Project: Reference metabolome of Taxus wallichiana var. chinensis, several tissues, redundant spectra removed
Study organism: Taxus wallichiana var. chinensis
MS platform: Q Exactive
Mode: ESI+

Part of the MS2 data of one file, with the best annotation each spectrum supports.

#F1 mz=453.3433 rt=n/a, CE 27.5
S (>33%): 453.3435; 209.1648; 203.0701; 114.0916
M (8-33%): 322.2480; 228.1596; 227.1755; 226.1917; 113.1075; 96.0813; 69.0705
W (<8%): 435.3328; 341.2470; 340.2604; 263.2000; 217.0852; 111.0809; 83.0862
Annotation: The ion is C24H45N4O4+. Confidence 0.99.
Annotated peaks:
  453.3435 C24H45N4O4+ precursor
  435.3328 C24H43N4O3+ loss of H2O
  340.2604 C18H34N3O3+ loss of C6H11NO
  228.1596 C12H22NO3+
  227.1755 C12H23N2O2+
  226.1917 C12H24N3O+
  209.1648 C12H21N2O+
  203.0701 C12H11O3+
  114.0916 C6H12NO+
  113.1075 C6H13N2+
  96.0813 C6H10N+
  69.0705 C5H9+

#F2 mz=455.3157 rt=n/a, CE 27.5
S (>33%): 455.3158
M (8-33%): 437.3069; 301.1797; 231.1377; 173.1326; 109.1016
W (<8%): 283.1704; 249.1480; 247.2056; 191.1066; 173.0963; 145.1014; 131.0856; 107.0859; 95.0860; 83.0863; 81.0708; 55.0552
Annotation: The ion is C29H43O4+. Class: Steroids and steroid derivatives. Confidence 0.99.
Annotated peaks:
  455.3158 C29H43O4+ precursor
  301.1797 C19H25O3+ loss of C10H18O
  283.1704 C19H23O2+ loss of C10H20O2
  249.1480 C15H21O3+
  247.2056 C17H27O+
  231.1377 C15H19O2+
  191.1066 C12H15O2+
  173.1326 C13H17+
  173.0963 C12H13O+
  145.1014 C11H13+
  131.0856 C10H11+
  109.1016 C8H13+
  107.0859 C8H11+
  95.0860 C7H11+
  83.0863 C6H11+
  81.0708 C6H9+
  55.0552 C4H7+

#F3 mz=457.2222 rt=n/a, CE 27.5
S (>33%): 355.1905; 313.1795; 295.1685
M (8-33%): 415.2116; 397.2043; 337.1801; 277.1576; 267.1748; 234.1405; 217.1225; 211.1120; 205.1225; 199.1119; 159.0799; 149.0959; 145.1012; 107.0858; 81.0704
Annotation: The ion is C26H33O7+. Class: Prenol lipids. Confidence 0.99.
Annotated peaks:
  415.2116 C24H31O6+ loss of C2H2O
  355.1905 C22H27O4+ loss of C4H6O3
  337.1801 C22H25O3+ loss of C4H8O4
  313.1795 C20H25O3+ loss of C6H8O4
  295.1685 C20H23O2+ loss of C6H10O5
  267.1748 C19H23O+ loss of C7H10O6
  234.1405 C18H18+•
  217.1225 C14H17O2+
  211.1120 C15H15O+
  205.1225 C13H17O2+
  199.1119 C14H15O+
  159.0799 C11H11O+
  149.0959 C10H13O+
  145.1012 C11H13+
  107.0858 C8H11+
  81.0704 C6H9+

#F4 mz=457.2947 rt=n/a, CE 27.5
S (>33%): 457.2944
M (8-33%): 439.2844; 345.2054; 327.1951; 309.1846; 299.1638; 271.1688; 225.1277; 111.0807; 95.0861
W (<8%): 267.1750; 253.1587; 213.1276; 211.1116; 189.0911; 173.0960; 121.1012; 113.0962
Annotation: The ion is C28H41O5+. Class: Steroids and steroid derivatives. Confidence 0.96.
Annotated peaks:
  457.2944 C28H41O5+ precursor
  439.2844 C28H39O4+ loss of H2O
  345.2054 C21H29O4+ loss of C7H12O
  327.1951 C21H27O3+ loss of C7H14O2
  309.1846 C21H25O2+ loss of C7H16O3
  299.1638 C19H23O3+ loss of C9H18O2
  271.1688 C18H23O2+ loss of C10H18O3
  267.1750 C19H23O+ loss of C9H18O4
  253.1587 C18H21O+
  225.1277 C16H17O+
  213.1276 C15H17O+
  211.1116 C15H15O+
  189.0911 C12H13O2+
  173.0960 C12H13O+
  121.1012 C9H13+
  113.0962 C7H13O+
  111.0807 C7H11O+
  95.0861 C7H11+

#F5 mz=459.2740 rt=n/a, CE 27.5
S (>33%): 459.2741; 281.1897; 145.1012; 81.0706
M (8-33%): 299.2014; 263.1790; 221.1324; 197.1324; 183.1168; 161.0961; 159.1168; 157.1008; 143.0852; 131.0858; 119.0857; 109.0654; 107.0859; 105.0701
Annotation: The ion is C27H39O6+. Confidence 1.00.
Annotated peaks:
  459.2741 C27H39O6+ precursor
  299.2014 C20H27O2+ loss of C7H12O4
  281.1897 C20H25O+ loss of C7H14O5
  263.1790 C20H23+ loss of C7H16O6
  221.1324 C17H17+
  197.1324 C15H17+
  183.1168 C14H15+
  161.0961 C11H13O+
  159.1168 C12H15+
  157.1008 C12H13+
  145.1012 C11H13+
  143.0852 C11H11+
  131.0858 C10H11+
  119.0857 C9H11+
  109.0654 C7H9O+
  107.0859 C8H11+
  105.0701 C8H9+
  81.0706 C6H9+

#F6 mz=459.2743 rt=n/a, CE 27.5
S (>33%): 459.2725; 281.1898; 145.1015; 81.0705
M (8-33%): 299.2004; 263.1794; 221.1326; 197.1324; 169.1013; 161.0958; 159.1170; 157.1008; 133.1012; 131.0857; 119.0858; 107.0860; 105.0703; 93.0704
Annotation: The ion is C27H39O6+. Confidence 1.00.
Annotated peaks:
  459.2725 C27H39O6+ precursor
  299.2004 C20H27O2+ loss of C7H12O4
  281.1898 C20H25O+ loss of C7H14O5
  263.1794 C20H23+ loss of C7H16O6
  221.1326 C17H17+
  197.1324 C15H17+
  169.1013 C13H13+
  161.0958 C11H13O+
  159.1170 C12H15+
  157.1008 C12H13+
  145.1015 C11H13+
  133.1012 C10H13+
  131.0857 C10H11+
  119.0858 C9H11+
  107.0860 C8H11+
  105.0703 C8H9+
  93.0704 C7H9+
  81.0705 C6H9+

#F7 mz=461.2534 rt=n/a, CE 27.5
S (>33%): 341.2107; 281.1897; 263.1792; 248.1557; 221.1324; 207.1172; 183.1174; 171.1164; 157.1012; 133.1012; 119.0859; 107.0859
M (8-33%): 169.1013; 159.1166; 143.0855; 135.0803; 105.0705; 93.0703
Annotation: The ion is C26H37O7+. Class: Prenol lipids. Confidence 1.00.
Annotated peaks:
  341.2107 C22H29O3+ loss of C4H8O4
  281.1897 C20H25O+ loss of C6H12O6
  263.1792 C20H23+ loss of C6H14O7
  248.1557 C19H20+•
  221.1324 C17H17+
  207.1172 C16H15+
  183.1174 C14H15+
  171.1164 C13H15+
  169.1013 C13H13+
  159.1166 C12H15+
  157.1012 C12H13+
  143.0855 C11H11+
  135.0803 C9H11O+
  133.1012 C10H13+
  119.0859 C9H11+
  107.0859 C8H11+
  105.0705 C8H9+
  93.0703 C7H9+

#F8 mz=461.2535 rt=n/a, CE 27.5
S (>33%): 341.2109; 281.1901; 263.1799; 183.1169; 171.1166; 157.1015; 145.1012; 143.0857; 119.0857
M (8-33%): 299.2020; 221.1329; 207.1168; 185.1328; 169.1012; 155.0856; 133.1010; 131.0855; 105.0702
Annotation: The ion is C26H37O7+. Class: Prenol lipids. Confidence 1.00.
Annotated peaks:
  341.2109 C22H29O3+ loss of C4H8O4
  281.1901 C20H25O+ loss of C6H12O6
  263.1799 C20H23+ loss of C6H14O7
  221.1329 C17H17+
  207.1168 C16H15+
  185.1328 C14H17+
  183.1169 C14H15+
  171.1166 C13H15+
  169.1012 C13H13+
  157.1015 C12H13+
  155.0856 C12H11+
  145.1012 C11H13+
  143.0857 C11H11+
  133.1010 C10H13+
  131.0855 C10H11+
  119.0857 C9H11+
  105.0702 C8H9+

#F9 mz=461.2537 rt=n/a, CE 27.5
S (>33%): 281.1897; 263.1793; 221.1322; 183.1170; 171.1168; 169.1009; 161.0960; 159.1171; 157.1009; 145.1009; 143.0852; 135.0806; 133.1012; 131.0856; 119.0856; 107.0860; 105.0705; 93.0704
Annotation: The ion is C26H37O7+. Class: Prenol lipids. Confidence 1.00.
Annotated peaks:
  281.1897 C20H25O+ loss of C6H12O6
  263.1793 C20H23+ loss of C6H14O7
  221.1322 C17H17+
  183.1170 C14H15+
  171.1168 C13H15+
  169.1009 C13H13+
  161.0960 C11H13O+
  159.1171 C12H15+
  157.1009 C12H13+
  145.1009 C11H13+
  143.0852 C11H11+
  135.0806 C9H11O+
  133.1012 C10H13+
  131.0856 C10H11+
  119.0856 C9H11+
  107.0860 C8H11+
  105.0705 C8H9+
  93.0704 C7H9+

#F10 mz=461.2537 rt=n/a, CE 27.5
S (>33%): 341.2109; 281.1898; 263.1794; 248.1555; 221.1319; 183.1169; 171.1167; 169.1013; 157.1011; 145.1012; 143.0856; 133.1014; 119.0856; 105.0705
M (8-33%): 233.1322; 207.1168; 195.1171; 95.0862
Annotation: The ion is C26H37O7+. Class: Prenol lipids. Confidence 1.00.
Annotated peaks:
  341.2109 C22H29O3+ loss of C4H8O4
  281.1898 C20H25O+ loss of C6H12O6
  263.1794 C20H23+ loss of C6H14O7
  248.1555 C19H20+•
  233.1322 C18H17+
  221.1319 C17H17+
  207.1168 C16H15+
  195.1171 C15H15+
  183.1169 C14H15+
  171.1167 C13H15+
  169.1013 C13H13+
  157.1011 C12H13+
  145.1012 C11H13+
  143.0856 C11H11+
  133.1014 C10H13+
  119.0856 C9H11+
  105.0705 C8H9+
  95.0862 C7H11+

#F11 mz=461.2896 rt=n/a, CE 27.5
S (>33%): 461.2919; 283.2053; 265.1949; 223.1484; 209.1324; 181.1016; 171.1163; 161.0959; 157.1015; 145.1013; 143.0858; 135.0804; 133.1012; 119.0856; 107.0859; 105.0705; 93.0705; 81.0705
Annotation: The ion is C27H41O6+. Confidence 0.98.
Candidates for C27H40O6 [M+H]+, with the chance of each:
  C=C1C(OC(C)=O)CCC2(C)CC(OC(C)=O)C3=C(C)CC(CC(C)=O)C(C(O)C12)C3(C)C, p=0.15
  C=C1C(OC(C)=O)CCC2(C)CC(O)C3=C(C)CC(OC(=O)C(C)C(C)=O)C(CC12)C3(C)C, p=0.04
  C=C1C(O)CCC2(C)CC(OC(C)=O)C3=C(C)CC(CC(C)=O)C(C(OC(C)=O)C12)C3(C)C (in silico), p=0.04
  something else, p=0.77
Annotated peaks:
  461.2919 C27H41O6+ precursor
  283.2053 C20H27O+ loss of C7H14O5
  265.1949 C20H25+ loss of C7H16O6
  223.1484 C17H19+
  209.1324 C16H17+
  181.1016 C14H13+
  171.1163 C13H15+
  161.0959 C11H13O+
  157.1015 C12H13+
  145.1013 C11H13+
  143.0858 C11H11+
  135.0804 C9H11O+
  133.1012 C10H13+
  119.0856 C9H11+
  107.0859 C8H11+
  105.0705 C8H9+
  93.0705 C7H9+
  81.0705 C6H9+

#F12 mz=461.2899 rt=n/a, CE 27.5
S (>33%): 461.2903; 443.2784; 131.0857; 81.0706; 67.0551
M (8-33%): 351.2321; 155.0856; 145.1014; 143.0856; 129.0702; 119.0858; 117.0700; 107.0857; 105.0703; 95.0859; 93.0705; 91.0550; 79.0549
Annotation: The ion is C27H41O6+. Confidence 0.99.
Annotated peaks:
  461.2903 C27H41O6+ precursor
  443.2784 C27H39O5+ loss of H2O
  351.2321 C24H31O2+ loss of C3H10O4
  155.0856 C12H11+
  145.1014 C11H13+
  143.0856 C11H11+
  131.0857 C10H11+
  129.0702 C10H9+
  119.0858 C9H11+
  117.0700 C9H9+
  107.0857 C8H11+
  105.0703 C8H9+
  95.0859 C7H11+
  93.0705 C7H9+
  91.0550 C7H7+
  81.0706 C6H9+
  79.0549 C6H7+
  67.0551 C5H7+

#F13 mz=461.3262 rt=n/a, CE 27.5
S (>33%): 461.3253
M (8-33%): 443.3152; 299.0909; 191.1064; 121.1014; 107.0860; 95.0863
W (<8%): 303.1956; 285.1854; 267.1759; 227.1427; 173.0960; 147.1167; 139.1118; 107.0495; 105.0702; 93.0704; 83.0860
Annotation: The ion is C28H45O5+. Confidence 0.98.
Candidates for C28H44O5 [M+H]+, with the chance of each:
  C=C(CC(O)C(C)(O)C1CCC2C3=CC(=O)C4CC(O)C(O)CC4(C)C3CCC21C)C(C)C (in silico), p=0.13
  CC(C)C(C)C1OC1C(C)(O)C1CCC2C3=CC(=O)C4CC(O)C(O)CC4(C)C3CCC21C (in silico), p=0.03
  something else, p=0.84
Annotated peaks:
  461.3253 C28H45O5+ precursor
  443.3152 C28H43O4+ loss of H2O
  303.1956 C19H27O3+ loss of C9H18O2
  285.1854 C19H25O2+ loss of C9H20O3
  227.1427 C16H19O+
  191.1064 C12H15O2+
  173.0960 C12H13O+
  147.1167 C11H15+
  139.1118 C9H15O+
  121.1014 C9H13+
  107.0860 C8H11+
  107.0495 C7H7O+
  105.0702 C8H9+
  95.0863 C7H11+
  93.0704 C7H9+
  83.0860 C6H11+

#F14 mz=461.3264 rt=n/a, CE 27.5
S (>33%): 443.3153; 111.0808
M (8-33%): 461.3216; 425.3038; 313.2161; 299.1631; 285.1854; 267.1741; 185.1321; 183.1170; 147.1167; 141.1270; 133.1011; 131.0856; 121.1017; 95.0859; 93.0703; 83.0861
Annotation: The ion is C28H45O5+. Confidence 0.99.
Annotated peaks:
  461.3216 C28H45O5+ precursor
  443.3153 C28H43O4+ loss of H2O
  313.2161 C21H29O2+ loss of C7H16O3
  285.1854 C19H25O2+ loss of C9H20O3
  185.1321 C14H17+
  183.1170 C14H15+
  147.1167 C11H15+
  141.1270 C9H17O+
  133.1011 C10H13+
  131.0856 C10H11+
  121.1017 C9H13+
  111.0808 C7H11O+
  95.0859 C7H11+
  93.0703 C7H9+
  83.0861 C6H11+

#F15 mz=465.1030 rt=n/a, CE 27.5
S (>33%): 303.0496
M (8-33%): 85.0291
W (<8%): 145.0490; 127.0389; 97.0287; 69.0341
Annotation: Level 2: Hyperoside | C21H20O12 | [M+H]+ | c1cc(-c2oc3cc(O)cc(O)c3c(=O)c2OC2OC(CO)C(O)C(O)C2O)cc(O)c1O The spectrum does not separate it from Isoquercitroside (O=c1c(OC2OC(C(O)CO)C(O)C2O)c(-c2ccc(O)c(O)c2)oc2cc(O)cc(O)c12). Class: Phenylpropanoids and polyketides / Flavonoids.
Annotated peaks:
  303.0496 C15H11O7+ loss of C6H10O5
  145.0490 C6H9O4+
  127.0389 C6H7O3+
  97.0287 C5H5O2+
  85.0291 C4H5O2+

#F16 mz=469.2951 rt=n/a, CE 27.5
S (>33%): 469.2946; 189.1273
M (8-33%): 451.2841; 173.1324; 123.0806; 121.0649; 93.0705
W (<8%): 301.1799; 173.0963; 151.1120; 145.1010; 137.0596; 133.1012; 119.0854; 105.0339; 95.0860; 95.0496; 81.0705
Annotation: The ion is C29H41O5+. Confidence 0.98.
Annotated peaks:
  469.2946 C29H41O5+ precursor
  451.2841 C29H39O4+ loss of H2O
  301.1799 C19H25O3+ loss of C10H16O2
  189.1273 C13H17O+
  173.1324 C13H17+
  173.0963 C12H13O+
  151.1120 C10H15O+
  145.1010 C11H13+
  137.0596 C8H9O2+
  133.1012 C10H13+
  123.0806 C8H11O+
  121.0649 C8H9O+
  119.0854 C9H11+
  105.0339 C7H5O+
  95.0860 C7H11+
  95.0496 C6H7O+
  93.0705 C7H9+
  81.0705 C6H9+

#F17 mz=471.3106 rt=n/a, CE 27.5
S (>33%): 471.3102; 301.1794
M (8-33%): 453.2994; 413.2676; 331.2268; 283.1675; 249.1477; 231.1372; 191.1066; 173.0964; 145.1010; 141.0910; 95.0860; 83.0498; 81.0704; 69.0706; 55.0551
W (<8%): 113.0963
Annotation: The ion is C29H43O5+. Confidence 0.99.
Annotated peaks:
  471.3102 C29H43O5+ precursor
  453.2994 C29H41O4+ loss of H2O
  331.2268 C21H31O3+ loss of C8H12O2
  301.1794 C19H25O3+ loss of C10H18O2
  231.1372 C15H19O2+
  191.1066 C12H15O2+
  173.0964 C12H13O+
  145.1010 C11H13+
  141.0910 C8H13O2+
  113.0963 C7H13O+
  95.0860 C7H11+
  83.0498 C5H7O+
  81.0704 C6H9+
  69.0706 C5H9+
  55.0551 C4H7+

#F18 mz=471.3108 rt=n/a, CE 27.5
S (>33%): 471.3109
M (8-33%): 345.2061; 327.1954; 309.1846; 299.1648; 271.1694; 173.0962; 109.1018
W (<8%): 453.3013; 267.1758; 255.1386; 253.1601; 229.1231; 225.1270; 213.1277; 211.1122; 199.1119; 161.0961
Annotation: The ion is C29H43O5+. Class: Steroids and steroid derivatives. Confidence 0.94.
Annotated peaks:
  471.3109 C29H43O5+ precursor
  453.3013 C29H41O4+ loss of H2O
  345.2061 C21H29O4+ loss of C8H14O
  327.1954 C21H27O3+ loss of C8H16O2
  309.1846 C21H25O2+ loss of C8H18O3
  299.1648 C19H23O3+ loss of C10H20O2
  271.1694 C18H23O2+
  255.1386 C17H19O2+
  229.1231 C15H17O2+
  225.1270 C16H17O+
  213.1277 C15H17O+
  211.1122 C15H15O+
  199.1119 C14H15O+
  173.0962 C12H13O+
  161.0961 C11H13O+
  109.1018 C8H13+

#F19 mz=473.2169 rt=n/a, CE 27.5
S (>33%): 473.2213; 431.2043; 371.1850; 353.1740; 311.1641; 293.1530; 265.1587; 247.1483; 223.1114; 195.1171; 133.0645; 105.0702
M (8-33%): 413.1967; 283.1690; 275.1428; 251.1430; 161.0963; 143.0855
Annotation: The ion is C26H33O8+. Confidence 0.99.
Annotated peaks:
  473.2213 C26H33O8+ precursor
  413.1967 C24H29O6+ loss of C2H4O2
  371.1850 C22H27O5+ loss of C4H6O3
  353.1740 C22H25O4+ loss of C4H8O4
  311.1641 C20H23O3+ loss of C6H10O5
  293.1530 C20H21O2+ loss of C6H12O6
  283.1690 C19H23O2+ loss of C7H10O6
  275.1428 C20H19O+ loss of C6H14O7
  265.1587 C19H21O+
  251.1430 C18H19O+
  247.1483 C19H19+
  223.1114 C16H15O+
  195.1171 C15H15+
  161.0963 C11H13O+
  143.0855 C11H11+
  133.0645 C9H9O+
  105.0702 C8H9+

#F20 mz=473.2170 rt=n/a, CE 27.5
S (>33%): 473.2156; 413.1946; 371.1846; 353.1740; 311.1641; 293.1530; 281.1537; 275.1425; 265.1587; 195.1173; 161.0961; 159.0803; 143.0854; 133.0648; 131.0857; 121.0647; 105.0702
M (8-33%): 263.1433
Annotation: The ion is C26H33O8+. Confidence 0.99.
Annotated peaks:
  473.2156 C26H33O8+ precursor
  371.1846 C22H27O5+ loss of C4H6O3
  353.1740 C22H25O4+ loss of C4H8O4
  311.1641 C20H23O3+ loss of C6H10O5
  293.1530 C20H21O2+ loss of C6H12O6
  281.1537 C19H21O2+ loss of C7H12O6
  275.1425 C20H19O+ loss of C6H14O7
  265.1587 C19H21O+
  263.1433 C19H19O+
  195.1173 C15H15+
  161.0961 C11H13O+
  159.0803 C11H11O+
  143.0854 C11H11+
  133.0648 C9H9O+
  131.0857 C10H11+
  121.0647 C8H9O+
  105.0702 C8H9+

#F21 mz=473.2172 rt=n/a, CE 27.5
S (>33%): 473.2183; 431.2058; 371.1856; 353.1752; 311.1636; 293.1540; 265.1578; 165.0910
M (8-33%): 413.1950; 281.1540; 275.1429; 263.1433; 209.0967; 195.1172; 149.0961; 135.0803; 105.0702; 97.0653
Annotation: The ion is C26H33O8+. Confidence 0.99.
Annotated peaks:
  473.2183 C26H33O8+ precursor
  431.2058 C24H31O7+ loss of C2H2O
  413.1950 C24H29O6+ loss of C2H4O2
  371.1856 C22H27O5+ loss of C4H6O3
  353.1752 C22H25O4+ loss of C4H8O4
  311.1636 C20H23O3+ loss of C6H10O5
  293.1540 C20H21O2+ loss of C6H12O6
  281.1540 C19H21O2+ loss of C7H12O6
  275.1429 C20H19O+ loss of C6H14O7
  263.1433 C19H19O+
  209.0967 C15H13O+
  195.1172 C15H15+
  165.0910 C10H13O2+
  149.0961 C10H13O+
  135.0803 C9H11O+
  105.0702 C8H9+
  97.0653 C6H9O+

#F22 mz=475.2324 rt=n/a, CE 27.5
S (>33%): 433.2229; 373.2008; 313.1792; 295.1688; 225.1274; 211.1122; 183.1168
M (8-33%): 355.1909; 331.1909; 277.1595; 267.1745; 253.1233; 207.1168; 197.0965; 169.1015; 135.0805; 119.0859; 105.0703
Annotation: The ion is C26H35O8+. Confidence 1.00.
Annotated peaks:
  433.2229 C24H33O7+ loss of C2H2O
  373.2008 C22H29O5+ loss of C4H6O3
  355.1909 C22H27O4+ loss of C4H8O4
  331.1909 C20H27O4+ loss of C6H8O4
  313.1792 C20H25O3+ loss of C6H10O5
  295.1688 C20H23O2+ loss of C6H12O6
  277.1595 C20H21O+ loss of C6H14O7
  267.1745 C19H23O+
  253.1233 C17H17O2+
  225.1274 C16H17O+
  211.1122 C15H15O+
  207.1168 C16H15+
  197.0965 C14H13O+
  183.1168 C14H15+
  169.1015 C13H13+
  135.0805 C9H11O+
  119.0859 C9H11+
  105.0703 C8H9+

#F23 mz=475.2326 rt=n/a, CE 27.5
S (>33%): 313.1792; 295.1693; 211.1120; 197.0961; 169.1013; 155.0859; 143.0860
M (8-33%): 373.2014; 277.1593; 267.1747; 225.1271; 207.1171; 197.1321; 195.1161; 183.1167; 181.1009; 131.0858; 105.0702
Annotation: The ion is C26H35O8+. Class: Prenol lipids. Confidence 1.00.
Annotated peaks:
  373.2014 C22H29O5+ loss of C4H6O3
  313.1792 C20H25O3+ loss of C6H10O5
  295.1693 C20H23O2+ loss of C6H12O6
  277.1593 C20H21O+ loss of C6H14O7
  267.1747 C19H23O+
  225.1271 C16H17O+
  211.1120 C15H15O+
  207.1171 C16H15+
  197.1321 C15H17+
  197.0961 C14H13O+
  195.1161 C15H15+
  183.1167 C14H15+
  181.1009 C14H13+
  169.1013 C13H13+
  155.0859 C12H11+
  143.0860 C11H11+
  131.0858 C10H11+
  105.0702 C8H9+

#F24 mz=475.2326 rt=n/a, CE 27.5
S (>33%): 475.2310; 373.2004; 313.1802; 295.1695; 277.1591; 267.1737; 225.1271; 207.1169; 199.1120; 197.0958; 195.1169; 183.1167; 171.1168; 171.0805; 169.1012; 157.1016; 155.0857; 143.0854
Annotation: The ion is C26H35O8+. Class: Prenol lipids. Confidence 1.00.
Annotated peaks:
  475.2310 C26H35O8+ precursor
  373.2004 C22H29O5+ loss of C4H6O3
  313.1802 C20H25O3+ loss of C6H10O5
  295.1695 C20H23O2+ loss of C6H12O6
  277.1591 C20H21O+ loss of C6H14O7
  267.1737 C19H23O+
  225.1271 C16H17O+
  207.1169 C16H15+
  199.1120 C14H15O+
  197.0958 C14H13O+
  195.1169 C15H15+
  183.1167 C14H15+
  171.1168 C13H15+
  171.0805 C12H11O+
  169.1012 C13H13+
  157.1016 C12H13+
  155.0857 C12H11+
  143.0854 C11H11+

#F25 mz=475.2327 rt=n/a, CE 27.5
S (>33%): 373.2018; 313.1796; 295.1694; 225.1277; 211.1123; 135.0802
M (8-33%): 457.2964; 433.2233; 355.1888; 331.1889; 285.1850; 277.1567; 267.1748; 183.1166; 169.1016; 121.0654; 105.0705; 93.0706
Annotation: The ion is C26H35O8+. Confidence 1.00.
Annotated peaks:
  433.2233 C24H33O7+ loss of C2H2O
  373.2018 C22H29O5+ loss of C4H6O3
  313.1796 C20H25O3+ loss of C6H10O5
  295.1694 C20H23O2+ loss of C6H12O6
  285.1850 C19H25O2+ loss of C7H10O6
  267.1748 C19H23O+
  225.1277 C16H17O+
  211.1123 C15H15O+
  183.1166 C14H15+
  169.1016 C13H13+
  135.0802 C9H11O+
  121.0654 C8H9O+
  105.0705 C8H9+
  93.0706 C7H9+

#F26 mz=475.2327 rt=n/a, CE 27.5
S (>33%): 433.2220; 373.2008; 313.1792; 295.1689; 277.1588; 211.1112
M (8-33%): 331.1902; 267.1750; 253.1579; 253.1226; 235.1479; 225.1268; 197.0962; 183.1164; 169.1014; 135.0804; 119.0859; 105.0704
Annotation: The ion is C26H35O8+. Confidence 1.00.
Annotated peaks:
  433.2220 C24H33O7+ loss of C2H2O
  373.2008 C22H29O5+ loss of C4H6O3
  331.1902 C20H27O4+ loss of C6H8O4
  313.1792 C20H25O3+ loss of C6H10O5
  295.1689 C20H23O2+ loss of C6H12O6
  277.1588 C20H21O+ loss of C6H14O7
  267.1750 C19H23O+
  253.1579 C18H21O+
  253.1226 C17H17O2+
  235.1479 C18H19+
  225.1268 C16H17O+
  211.1112 C15H15O+
  197.0962 C14H13O+
  183.1164 C14H15+
  169.1014 C13H13+
  135.0804 C9H11O+
  119.0859 C9H11+
  105.0704 C8H9+

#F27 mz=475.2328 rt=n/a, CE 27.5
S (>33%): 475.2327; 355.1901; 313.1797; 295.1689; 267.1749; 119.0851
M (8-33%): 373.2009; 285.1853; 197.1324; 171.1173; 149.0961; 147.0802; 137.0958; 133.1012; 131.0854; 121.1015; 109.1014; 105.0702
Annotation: The ion is C26H35O8+. Confidence 1.00.
Annotated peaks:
  475.2327 C26H35O8+ precursor
  373.2009 C22H29O5+ loss of C4H6O3
  355.1901 C22H27O4+ loss of C4H8O4
  313.1797 C20H25O3+ loss of C6H10O5
  295.1689 C20H23O2+ loss of C6H12O6
  285.1853 C19H25O2+ loss of C7H10O6
  267.1749 C19H23O+
  197.1324 C15H17+
  171.1173 C13H15+
  149.0961 C10H13O+
  147.0802 C10H11O+
  137.0958 C9H13O+
  133.1012 C10H13+
  131.0854 C10H11+
  121.1015 C9H13+
  119.0851 C9H11+
  109.1014 C8H13+
  105.0702 C8H9+

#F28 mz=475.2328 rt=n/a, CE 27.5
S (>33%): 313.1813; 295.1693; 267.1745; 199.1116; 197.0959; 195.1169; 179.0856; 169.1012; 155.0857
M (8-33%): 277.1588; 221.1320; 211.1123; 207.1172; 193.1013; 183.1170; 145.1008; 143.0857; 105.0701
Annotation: The ion is C26H35O8+. Class: Prenol lipids. Confidence 1.00.
Annotated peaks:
  295.1693 C20H23O2+ loss of C6H12O6
  277.1588 C20H21O+ loss of C6H14O7
  267.1745 C19H23O+
  221.1320 C17H17+
  211.1123 C15H15O+
  207.1172 C16H15+
  199.1116 C14H15O+
  197.0959 C14H13O+
  195.1169 C15H15+
  193.1013 C15H13+
  183.1170 C14H15+
  179.0856 C14H11+
  169.1012 C13H13+
  155.0857 C12H11+
  145.1008 C11H13+
  143.0857 C11H11+
  105.0701 C8H9+

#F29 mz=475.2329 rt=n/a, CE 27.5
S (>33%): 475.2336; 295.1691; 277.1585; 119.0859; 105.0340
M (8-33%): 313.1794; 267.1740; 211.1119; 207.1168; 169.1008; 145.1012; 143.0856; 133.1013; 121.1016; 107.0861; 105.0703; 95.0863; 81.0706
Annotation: The ion is C26H35O8+. Confidence 0.93.
Annotated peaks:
  475.2336 C26H35O8+ precursor
  313.1794 C20H25O3+ loss of C6H10O5
  295.1691 C20H23O2+ loss of C6H12O6
  277.1585 C20H21O+ loss of C6H14O7
  267.1740 C19H23O+
  211.1119 C15H15O+
  207.1168 C16H15+
  169.1008 C13H13+
  145.1012 C11H13+
  143.0856 C11H11+
  133.1013 C10H13+
  121.1016 C9H13+
  119.0859 C9H11+
  107.0861 C8H11+
  105.0703 C8H9+
  105.0340 C7H5O+
  95.0863 C7H11+
  81.0706 C6H9+
